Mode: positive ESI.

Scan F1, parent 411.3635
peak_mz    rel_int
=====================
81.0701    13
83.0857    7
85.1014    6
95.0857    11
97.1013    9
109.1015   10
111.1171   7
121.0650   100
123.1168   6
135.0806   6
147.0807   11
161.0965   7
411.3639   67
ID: Composition C29H47O+; not identified further. Confidence 1.00. Elutes at 424 s.
Annotated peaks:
81.0701 C6H9+
83.0857 C6H11+
85.1014 C6H13+
95.0857 C7H11+
97.1013 C7H13+
109.1015 C8H13+
111.1171 C8H15+
121.0650 C8H9O+
123.1168 C9H15+
135.0806 C9H11O+
147.0807 C10H11O+
161.0965 C11H13O+
411.3639 precursor
Structure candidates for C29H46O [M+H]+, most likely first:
stigmast-1,4-dien-3-one, CCC(CCC(C)C1CCC2C3CCC4=CC(=O)C=CC4(C)C3CCC12C)C(C)C, p=0.40
5DFB5B8A-B23B-476A-A16D-E3081D5A7195, CCC(CCC(C)C1CCC2C3CCC4=CC=CC(=O)C4(C)C3CCC12C)C(C)C, p=0.04
not listed, p=0.56

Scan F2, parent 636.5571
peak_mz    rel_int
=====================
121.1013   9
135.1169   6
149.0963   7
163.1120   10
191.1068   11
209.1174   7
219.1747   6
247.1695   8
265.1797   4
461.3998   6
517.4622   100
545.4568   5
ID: Likely formula C39H70O5 ([M+NH4]+, ion C39H74NO5+). Confidence 0.92. Elutes at 429 s.
Annotated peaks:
121.1013 C9H13+
135.1169 C10H15+
149.0963 C10H13O+
163.1120 C11H15O+
191.1068 C12H15O2+
209.1174 C12H17O3+
219.1747 C15H23O+
247.1695 C16H23O2+
265.1797 C16H25O3+
461.3998 C30H53O3+
517.4622 C34H61O3+

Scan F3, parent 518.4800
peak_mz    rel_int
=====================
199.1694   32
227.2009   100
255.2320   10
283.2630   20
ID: Likely formula C30H60O5 ([M+NH4]+, ion C30H64NO5+). Likely class: Fatty Acyls. Confidence 0.97. Elutes at 431 s.
Annotated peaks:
199.1694 C12H23O2+
227.2009 C14H27O2+
255.2320 C16H31O2+
283.2630 C18H35O2+
Structure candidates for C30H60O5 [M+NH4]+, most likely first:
2-[2-(2-dodecoxyethoxy)ethoxy]ethyl dodecanoate, CCCCCCCCCCCCOCCOCCOCCOC(=O)CCCCCCCCCCC, p=0.45
2-[2-(2-tetradecoxyethoxy)ethoxy]ethyl decanoate, CCCCCCCCCCCCCCOCCOCCOCCOC(=O)CCCCCCCCC, p=0.06
CCCCCCCCCCCCCCCCCCCCCCCC(=O)OCCOCCOCCO (in silico), p=0.05
not listed, p=0.44

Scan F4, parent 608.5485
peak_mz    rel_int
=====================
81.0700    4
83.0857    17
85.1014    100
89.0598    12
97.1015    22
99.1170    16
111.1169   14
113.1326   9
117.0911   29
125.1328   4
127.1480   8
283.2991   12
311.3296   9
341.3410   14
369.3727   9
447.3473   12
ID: Likely formula C34H70O7 ([M+NH4]+, ion C34H74NO7+). Likely class: Organooxygen compounds. Confidence 0.94. Elutes at 431 s.
Annotated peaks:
81.0700 C6H9+
83.0857 C6H11+
85.1014 C6H13+
97.1015 C7H13+
99.1170 C7H15+
111.1169 C8H15+
113.1326 C8H17+
117.0911 C6H13O2+
125.1328 C9H17+
127.1480 C9H19+
283.2991 C19H39O+
311.3296 C21H43O+
Structure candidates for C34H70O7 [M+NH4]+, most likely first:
CCCCCCCCCCCCCCCCOCC(C)OCC(C)OCC(C)OCC(C)OCC(C)OCC(C)O (in silico), p=0.21
not listed, p=0.79

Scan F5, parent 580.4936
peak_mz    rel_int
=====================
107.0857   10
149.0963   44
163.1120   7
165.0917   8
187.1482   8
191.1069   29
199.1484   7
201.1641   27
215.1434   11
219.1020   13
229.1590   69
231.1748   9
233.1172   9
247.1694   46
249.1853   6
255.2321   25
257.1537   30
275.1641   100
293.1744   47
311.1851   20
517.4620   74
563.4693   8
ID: Likely formula C35H62O5 ([M+NH4]+, ion C35H66NO5+). Confidence 0.98. Elutes at 432 s.
Annotated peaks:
107.0857 C8H11+
149.0963 C10H13O+
163.1120 C11H15O+
165.0917 C10H13O2+
187.1482 C14H19+
191.1069 C12H15O2+
199.1484 C15H19+
201.1641 C15H21+
215.1434 C15H19O+
219.1020 C13H15O3+
229.1590 C16H21O+
231.1748 C16H23O+
233.1172 C14H17O3+
247.1694 C16H23O2+
249.1853 C16H25O2+
255.2321 C16H31O2+
257.1537 C17H21O2+
275.1641 C17H23O3+
293.1744 C17H25O4+
311.1851 C17H27O5+
517.4620 C34H61O3+
563.4693 C35H63O5+

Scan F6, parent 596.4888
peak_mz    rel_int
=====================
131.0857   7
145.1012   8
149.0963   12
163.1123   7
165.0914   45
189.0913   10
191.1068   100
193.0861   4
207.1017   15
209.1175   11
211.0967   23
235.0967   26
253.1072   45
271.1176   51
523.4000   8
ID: Likely formula C35H62O6 ([M+NH4]+, ion C35H66NO6+). Confidence 0.94. Elutes at 435 s.
Annotated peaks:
131.0857 C10H11+
145.1012 C11H13+
149.0963 C10H13O+
163.1123 C11H15O+
165.0914 C10H13O2+
189.0913 C12H13O2+
191.1068 C12H15O2+
193.0861 C11H13O3+
207.1017 C12H15O3+
209.1175 C12H17O3+
211.0967 C11H15O4+
235.0967 C13H15O4+
253.1072 C13H17O5+
271.1176 C13H19O6+
523.4000 C31H55O6+

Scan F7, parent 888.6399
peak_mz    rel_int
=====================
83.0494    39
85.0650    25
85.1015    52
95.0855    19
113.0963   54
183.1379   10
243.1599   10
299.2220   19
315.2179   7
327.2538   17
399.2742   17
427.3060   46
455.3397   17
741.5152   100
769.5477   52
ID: Likely formula C48H86O13 ([M+NH4]+, ion C48H90NO13+). Likely class: Carboxylic acids and derivatives. Confidence 0.97. Elutes at 441 s.
Annotated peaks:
83.0494 C5H7O+
85.0650 C5H9O+
85.1015 C6H13+
95.0855 C7H11+
113.0963 C7H13O+
183.1379 C11H19O2+
243.1599 C13H23O4+
299.2220 C17H31O4+
315.2179 C17H31O5+
327.2538 C19H35O4+
399.2742 C22H39O6+
427.3060 C24H43O6+
741.5152 C41H73O11+
769.5477 C43H77O11+

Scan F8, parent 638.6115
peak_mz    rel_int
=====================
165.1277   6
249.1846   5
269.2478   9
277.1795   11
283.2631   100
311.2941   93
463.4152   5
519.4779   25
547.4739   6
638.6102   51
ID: Composition C40H80NO4+; not identified further. Confidence 0.95. Elutes at 446 s.
Annotated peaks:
165.1277 C11H17O+
249.1846 C16H25O2+
269.2478 C17H33O2+
283.2631 C18H35O2+
311.2941 C20H39O2+
638.6102 precursor

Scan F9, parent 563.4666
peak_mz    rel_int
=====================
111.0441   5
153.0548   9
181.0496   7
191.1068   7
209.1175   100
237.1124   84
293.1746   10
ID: Likely formula C35H62O5 ([M+H]+, ion C35H63O5+). Confidence 0.97. Elutes at 450 s.
Annotated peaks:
111.0441 C6H7O2+
153.0548 C8H9O3+
181.0496 C9H9O4+
191.1068 C12H15O2+
209.1175 C12H17O3+
237.1124 C13H17O4+
293.1746 C17H25O4+

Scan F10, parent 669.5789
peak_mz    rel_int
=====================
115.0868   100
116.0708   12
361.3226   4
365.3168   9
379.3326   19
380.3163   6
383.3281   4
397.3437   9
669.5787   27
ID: Likely formula C39H76N2O6 ([M+H]+, ion C39H77N2O6+). Likely class: Carboxylic acids and derivatives. Confidence 0.99. Elutes at 460 s.
Annotated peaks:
115.0868 C5H11N2O+
116.0708 C5H10NO2+
361.3226 C23H41N2O+
365.3168 C22H41N2O2+
379.3326 C23H43N2O2+
380.3163 C23H42NO3+
383.3281 C22H43N2O3+
397.3437 C23H45N2O3+
669.5787 precursor
Structure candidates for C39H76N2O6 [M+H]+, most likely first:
CCCCCCCCCCCCCCCC(CC(=O)NC(CCCN)C(=O)O)OC(=O)CC(O)CCCCCCCCCCCCC (in silico), p=0.06
CC(C)CCCCCCCCCCCC(O)CC(=O)OC(CCCCCCCCCCCC(C)C)CC(=O)NC(CCCN)C(=O)O (in silico), p=0.04
not listed, p=0.90

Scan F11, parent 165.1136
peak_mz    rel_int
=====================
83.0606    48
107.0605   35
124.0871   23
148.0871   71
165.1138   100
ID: Composition C8H13N4+; not identified further. Confidence 1.00. Elutes at 463 s.
Annotated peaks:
83.0606 C4H7N2+
107.0605 C6H7N2+
124.0871 C6H10N3+
148.0871 C8H10N3+
165.1138 precursor

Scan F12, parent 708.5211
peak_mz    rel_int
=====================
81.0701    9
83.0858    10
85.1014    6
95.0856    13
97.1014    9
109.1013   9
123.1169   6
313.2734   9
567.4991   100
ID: Composition C37H75NO9P+; not identified further. Likely class: Glycerophospholipids. Confidence 0.96. Elutes at 464 s.
Annotated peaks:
81.0701 C6H9+
83.0858 C6H11+
85.1014 C6H13+
95.0856 C7H11+
97.1014 C7H13+
109.1013 C8H13+
123.1169 C9H15+
313.2734 C19H37O3+
567.4991 C35H67O5+

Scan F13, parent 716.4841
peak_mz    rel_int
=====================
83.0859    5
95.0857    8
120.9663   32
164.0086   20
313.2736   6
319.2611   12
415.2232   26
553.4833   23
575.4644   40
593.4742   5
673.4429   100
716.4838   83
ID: Likely formula C36H72NO9P ([M+Na]+, ion C36H72NNaO9P+). Likely class: Glycerophospholipids. Confidence 0.90. Elutes at 464 s.
Annotated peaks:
83.0859 C6H11+
95.0857 C7H11+
164.0086 C2H8NNaO4P+
313.2736 C19H37O3+
319.2611 C19H36NaO2+
415.2232 C19H37NaO6P+
575.4644 C34H64NaO5+
593.4742 C34H66NaO6+
673.4429 C34H67NaO9P+
716.4838 precursor

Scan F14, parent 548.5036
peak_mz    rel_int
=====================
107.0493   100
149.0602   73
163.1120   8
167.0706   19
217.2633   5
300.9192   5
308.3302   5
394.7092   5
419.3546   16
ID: Irganox 1076, CCCCCCCCCCCCCCCCCCOC(=O)CCc1cc(C(C)(C)C)c(O)c(C(C)(C)C)c1 or a close isomer (C35H62O3, [M+NH4]+). Likely class: Fatty Acyls. Confidence 0.91. Elutes at 473 s.
Annotated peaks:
107.0493 C7H7O+
149.0602 C9H9O2+
163.1120 C11H15O+
167.0706 C9H11O3+
308.3302 C21H42N+
419.3546 C27H47O3+
Structure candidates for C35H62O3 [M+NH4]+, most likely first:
Irganox 1076, CCCCCCCCCCCCCCCCCCOC(=O)CCc1cc(C(C)(C)C)c(O)c(C(C)(C)C)c1, p=0.40
not listed, p=0.60

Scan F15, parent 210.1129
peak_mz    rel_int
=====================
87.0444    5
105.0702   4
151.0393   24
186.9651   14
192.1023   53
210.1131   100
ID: Composition C11H16NO3+; not identified further. Confidence 1.00. Elutes at 517 s.
Annotated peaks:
87.0444 C4H7O2+
105.0702 C8H9+
151.0393 C8H7O3+
192.1023 C11H14NO2+
210.1131 precursor

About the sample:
Sample origin: Amycolatopsis
MS platform: Q-Exactive
Preparation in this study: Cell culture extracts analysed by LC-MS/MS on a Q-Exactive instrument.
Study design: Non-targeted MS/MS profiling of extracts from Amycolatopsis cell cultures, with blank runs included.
Material: cell culture extract
Method: Q-Exactive LC-MS/MS
Study: Amycolatopsis Extracts
Repository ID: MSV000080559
